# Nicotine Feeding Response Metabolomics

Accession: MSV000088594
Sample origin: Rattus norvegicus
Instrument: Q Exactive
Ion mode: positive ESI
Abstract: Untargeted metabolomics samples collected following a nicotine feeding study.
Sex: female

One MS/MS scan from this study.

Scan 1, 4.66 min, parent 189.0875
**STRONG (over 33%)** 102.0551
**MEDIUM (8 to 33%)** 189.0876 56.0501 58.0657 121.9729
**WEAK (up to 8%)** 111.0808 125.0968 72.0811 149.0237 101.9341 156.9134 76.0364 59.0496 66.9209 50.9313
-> Composition C7H13N2O4+; not identified further. Possibly formed in the source.
Assigned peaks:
56.0501: C3H6N+ (C4H7NO4 lost)
58.0657: C3H8N+ (C4H5NO4 lost)
59.0496: C3H7O+ (C4H6N2O3 lost)
72.0811: C4H10N+ (C3H3NO4 lost)
102.0551: C4H8NO2+ (C3H5NO2 lost)
189.0876: C7H13N2O4+ precursor
